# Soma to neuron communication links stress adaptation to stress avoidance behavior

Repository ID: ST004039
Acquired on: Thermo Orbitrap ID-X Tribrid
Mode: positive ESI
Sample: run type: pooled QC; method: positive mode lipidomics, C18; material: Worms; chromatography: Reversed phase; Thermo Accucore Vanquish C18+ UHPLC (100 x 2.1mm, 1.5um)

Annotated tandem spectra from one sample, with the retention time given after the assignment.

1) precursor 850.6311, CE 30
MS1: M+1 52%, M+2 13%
strong (>30%): 184.0731 [C5H15NO4P+]
weak (<5%): 109.1009 195.1369 [C12H19O2+]
Identity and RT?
Ion formula C49H89NO8P+; adduct and structure open. Retention 14.5 min.

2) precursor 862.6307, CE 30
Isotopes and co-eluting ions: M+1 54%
strong (>30%): 184.0731 [C5H15NO4P+]
weak (<5%): 125.0000
What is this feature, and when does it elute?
Level 3: PC 42:6 | C50H88NO8P | [M+H]+. Retention 14.2 min.

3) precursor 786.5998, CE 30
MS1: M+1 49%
strong (>30%): 184.0733 [C5H15NO4P+]
weak (<5%): 86.0962 786.5998 [C44H85NO8P+ precursor]
Annotation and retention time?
Ion formula C44H85NO8P+; adduct and structure open. Retention 14.1 min.

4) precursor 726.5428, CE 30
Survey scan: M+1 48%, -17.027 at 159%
strong (>30%): 335.2583 [C21H35O3+] 392.2917 [C20H43NO4P+]
medium (5-30%): 81.0698 [C6H9+] 93.0697 [C7H9+] 95.0854 [C7H11+] 107.0848 [C8H11+] 121.1011 [C9H13+] 135.1169 [C10H15+] 163.1482 [C12H19+] 243.2104 [C18H27+] 294.3164 307.2994 [C21H39O+] 336.2606
weak (<5%): 79.0546 [C6H7+] 83.0858 97.0648 [C6H9O+] 335.3043 521.3131
Annotation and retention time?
Ion formula C41H77NO7P+; adduct and structure open. Retention 14.4 min.

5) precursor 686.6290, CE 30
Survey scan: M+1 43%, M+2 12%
strong (>30%): 113.0594 [C6H9O2+] 173.0807 [C8H13O4+]
medium (5-30%): 83.0490 [C5H7O+] 85.0646 [C5H9O+] 95.0488 [C6H7O+] 530.1638 584.2224 621.5565
Which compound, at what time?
C41H84NO6+ fits the precursor and fragments; [M+NH4]+ of C41H80O6. Structure not assigned. Retention 14.3 min.

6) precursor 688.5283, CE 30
strong (>30%): 297.2420 [C18H33O3+]
medium (5-30%): 89.0598 107.0857 [C8H11+] 133.0857 135.1170 [C10H15+] 294.3118 297.2802 392.2922 [C20H43NO4P+] 409.4297 471.8489
Which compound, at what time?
Ion formula C38H75NO7P+; adduct and structure open. Class: Glycerophospholipids. Retention 14.5 min.

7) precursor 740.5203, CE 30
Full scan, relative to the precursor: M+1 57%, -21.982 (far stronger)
strong (>30%): 120.9655 164.0082 [C2H8NNaO4P+] 577.5193 [C37H69O4+] 599.4948
medium (5-30%): 79.0180 [C5H3O+] 203.2356 357.7949 594.5358 697.4753 [C37H71NaO8P+ (loss of C2H5N)] 740.5093
Which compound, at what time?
Ion C39H76NNaO8P+, likely [M+Na]+ of C39H76NO8P; structure open. Retention 13.9 min.

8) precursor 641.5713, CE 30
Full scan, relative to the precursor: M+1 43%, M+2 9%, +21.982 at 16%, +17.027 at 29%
strong (>30%): 113.0594 [C6H9O2+] 173.0806 [C8H13O4+]
medium (5-30%): 83.0490 [C5H7O+] 85.0646 [C5H9O+] 95.0489 [C6H7O+]
weak (<5%): 71.0853 83.0854 97.1007 [C7H13+] 111.1167 267.2112 285.2217 [C20H29O+] 339.2893
Annotation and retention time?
Tentative composition C39H77O6+. Retention 14.4 min.

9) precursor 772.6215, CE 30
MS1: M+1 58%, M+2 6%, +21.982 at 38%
strong (>30%): 184.0731 [C5H15NO4P+]
What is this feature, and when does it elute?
Ion C44H87NO7P+, likely [M+H]+ of C44H86NO7P; structure open. Retention 14.6 min.

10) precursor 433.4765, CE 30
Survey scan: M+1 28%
strong (>30%): 57.0698 [C4H9+] 69.0697 [C5H9+] 71.0854 [C5H11+] 83.0855 [C6H11+] 85.1012 [C6H13+] 97.1009 [C7H13+] 111.1169 [C8H15+]
medium (5-30%): 55.0542 [C4H7+] 59.0602 88.1121 125.1324 [C9H17+] 390.0181
What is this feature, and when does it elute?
Precursor ion composition C31H61+; no structure assigned. Retention 14.4 min.

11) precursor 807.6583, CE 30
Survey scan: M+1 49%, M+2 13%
strong (>30%): 184.0733 [C5H15NO4P+]
weak (<5%): 86.0963
Identity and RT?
Ion formula C44H92N2O8P+; adduct and structure open. Retention 14.6 min.

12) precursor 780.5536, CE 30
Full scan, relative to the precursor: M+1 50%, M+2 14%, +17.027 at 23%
strong (>30%): 355.3207 [C22H43O3+] 639.5339 [C42H71O4+]
medium (5-30%): 85.1012 [C6H13+] 91.0543 [C7H7+] 93.0699 [C7H9+] 95.0855 [C7H11+] 105.0695 [C8H9+] 109.1013 [C8H13+] 117.0699 [C9H9+] 119.0857 [C9H11+] 121.1012 [C9H13+] 131.0853 [C10H11+] 133.1012 [C10H13+] 145.1014 [C11H13+] 159.1172 [C12H15+] 201.1646 328.2629 [C22H34NO+] 640.5374
weak (<5%): 83.0856 [C6H11+] 97.1010 [C7H13+] 123.1173 [C9H15+] 409.3324
What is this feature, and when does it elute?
Lipid: PE 39:5 (C44H78NO8P, [M+H]+). Sum composition; the individual chains are not resolved. Retention 13.9 min.

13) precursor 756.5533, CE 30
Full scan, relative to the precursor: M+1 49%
strong (>30%): 615.5344 [C40H71O4+]
medium (5-30%): 81.0701 [C6H9+] 93.0697 [C7H9+] 95.0858 [C7H11+] 107.0854 [C8H11+] 169.9536 355.3215 405.3754 616.5389
weak (<5%): 83.0851 [C6H11+] 337.4079
Which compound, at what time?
PE 37:3, C42H78NO8P, [M+H]+; phosphatidylethanolamine by its class-specific fragments. Only the total of carbons and double bonds is known. Retention 14.5 min.

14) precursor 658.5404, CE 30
strong (>30%): 113.0594 [C6H9O2+] 173.0805 [C8H13O4+] 339.2891 [C21H39O3+]
medium (5-30%): 81.0697 [C6H9+] 83.0490 [C5H7O+] 83.0855 [C6H11+] 85.0646 [C5H9O+] 95.0489 [C6H7O+] 95.0852 [C7H11+] 97.1011 [C7H13+] 107.0852 [C8H11+] 109.1009 [C8H13+] 117.0697 [C9H9+] 119.0854 [C9H11+] 121.1010 [C9H13+] 131.0854 [C10H11+] 135.1167 [C10H15+] 145.1009 [C11H13+] 201.1636 [C15H21+] 267.2101 [C20H27+] 285.2210 [C20H29O+] 359.2584 [C23H35O3+]
What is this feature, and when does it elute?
Tentative composition C41H72NO5+. Retention 14.4 min.

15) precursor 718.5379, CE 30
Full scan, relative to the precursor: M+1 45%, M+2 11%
strong (>30%): 577.5186 [C37H69O4+]
medium (5-30%): 81.0698 [C6H9+] 95.0853 [C7H11+] 109.1009 [C8H13+] 578.5220
weak (<5%): 83.0854 [C6H11+] 85.1011 97.1010 [C7H13+] 111.1167 121.1008 123.1167 135.1167 239.2369 265.2524 308.2940
Identity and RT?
Fragments are those of a phosphatidylethanolamine. Mass fits PE 34:1, C39H76NO8P, as [M+H]+. Retention 13.9 min.

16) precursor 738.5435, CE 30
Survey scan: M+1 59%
strong (>30%): 361.2737 [C23H37O3+] 378.2780 [C26H36NO+]
medium (5-30%): 79.0542 [C6H7+] 81.0697 [C6H9+] 91.0542 [C7H7+] 93.0701 [C7H9+] 95.0853 [C7H11+] 97.0649 [C6H9O+] 105.0697 [C8H9+] 107.0852 [C8H11+] 109.1009 [C8H13+] 117.0699 [C9H9+] 119.0858 [C9H11+] 121.1015 [C9H13+] 129.0554 133.1006 [C10H13+] 135.1166 [C10H15+] 203.1794 [C15H23+] 254.8831 269.2274 280.3005 439.0725
What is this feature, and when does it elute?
Ion formula C42H77NO7P+; adduct and structure open. Retention 14.1 min.

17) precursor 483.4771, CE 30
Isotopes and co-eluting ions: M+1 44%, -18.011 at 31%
strong (>30%): 57.0698 [C4H9+] 69.0696 [C5H9+] 71.0855 [C5H11+] 83.0856 [C6H11+] 97.1013 [C7H13+] 111.1168 [C8H15+] 125.1324 [C9H17+] 140.1767 197.8281 207.9994
Annotation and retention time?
Tentative composition C31H63O3+. Class: Fatty Acyls. Retention 14.0 min.

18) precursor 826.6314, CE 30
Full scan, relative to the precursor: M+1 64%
strong (>30%): 184.0732 [C5H15NO4P+]
Annotation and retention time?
Ion C47H89NO8P+, likely [M+H]+ of C47H88NO8P; structure open. Class: Glycerophospholipids. Retention 14.6 min.

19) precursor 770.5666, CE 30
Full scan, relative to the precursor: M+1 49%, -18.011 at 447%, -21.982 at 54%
strong (>30%): 184.0731 [C5H15NO4P+] 629.5494 [C41H73O4+]
medium (5-30%): 81.0698 [C6H9+] 95.0853 [C7H11+] 109.1010 [C8H13+] 123.1169 [C9H15+] 135.1162 [C10H15+] 265.2509 630.5529
weak (<5%): 83.0854 97.1012 [C7H13+] 107.0860 111.1165 121.1012 [C9H13+] 137.1327 146.9818 149.1320 291.2687 308.2954 334.3109 339.2900
Identity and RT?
Ion formula C43H81NO8P+; adduct and structure open. Retention 14.3 min.

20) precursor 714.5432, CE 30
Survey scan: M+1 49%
strong (>30%): 323.2578 [C20H35O3+] 337.2735 [C21H37O3+]
medium (5-30%): 81.0698 [C6H9+] 83.0854 [C6H11+] 95.0853 [C7H11+] 97.1010 [C7H13+] 109.1010 [C8H13+] 121.1009 [C9H13+] 123.1165 [C9H15+] 280.2993 [C19H38N+] 338.2771 378.2766 [C19H41NO4P+] 392.2920 [C20H43NO4P+]
weak (<5%): 93.0697 97.0646 [C6H9O+] 107.0853 [C8H11+] 133.1008 135.1165 [C10H15+] 149.1324 293.2836 [C20H37O+] 294.3156 [C20H40N+] 324.2613
Which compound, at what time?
Ion C40H77NO7P+, likely [M+H]+ of C40H76NO7P; structure open. Retention 14.6 min.

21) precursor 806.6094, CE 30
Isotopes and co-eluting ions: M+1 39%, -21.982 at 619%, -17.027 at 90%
strong (>30%): 184.0732 [C5H15NO4P+]
weak (<5%): 86.0963 [C5H12N+]
Annotation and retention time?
Ion C47H85NO7P+, likely [M+H]+ of C47H84NO7P; structure open. Retention 14.6 min.

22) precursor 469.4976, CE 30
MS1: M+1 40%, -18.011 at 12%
strong (>30%): 55.0540 [C4H7+] 57.0701 [C4H9+] 69.0697 [C5H9+] 71.0857 [C5H11+] 83.0856 [C6H11+] 85.1012 [C6H13+] 97.1007 [C7H13+] 111.1171 [C8H15+] 125.1319 [C9H17+] 234.9534
Identity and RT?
Tentative composition C31H65O2+. Class: Fatty Acyls. Retention 14.3 min.

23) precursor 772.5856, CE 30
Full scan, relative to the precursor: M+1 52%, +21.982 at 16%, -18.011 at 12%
strong (>30%): 184.0734 [C5H15NO4P+] 603.5347 [C39H71O4+]
medium (5-30%): 81.0698 [C6H9+] 83.0855 [C6H11+] 95.0853 [C7H11+] 97.1016 [C7H13+] 121.1012 [C9H13+] 135.1170 [C10H15+] 170.0576 [C4H13NO4P+] 604.5366 631.5617
weak (<5%): 98.9649 107.0853 109.1009 [C8H13+] 111.1166 137.1335 149.1317 226.9494 279.2721 630.5560
Identity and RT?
Ion formula C43H83NO8P+; adduct and structure open. Retention 14.5 min.

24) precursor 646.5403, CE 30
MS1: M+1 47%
strong (>30%): 95.0857 [C7H11+] 287.2377 325.2730 [C20H37O3+] 361.2717
medium (5-30%): 81.0696 [C6H9+] 93.0691 [C7H9+] 107.0850 [C8H11+] 121.1010 [C9H13+] 131.0848 [C10H11+] 135.1167 [C10H15+] 175.1491 611.4987
Annotation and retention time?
Lipid: DG 17:1_20:4 (C40H68O5, [M+NH4]+). Retention 14.6 min.

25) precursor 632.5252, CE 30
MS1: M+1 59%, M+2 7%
strong (>30%): 313.2737 [C19H37O3+]
medium (5-30%): 93.0692 [C7H9+] 95.0852 [C7H11+] 185.1304 201.1636 [C15H21+] 267.2104 [C20H27+] 359.2572 [C23H35O3+]
Identity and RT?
Ion C39H70NO5+, likely [M+NH4]+ of C39H66O5; structure open. Class: Glycerolipids. Retention 14.3 min.
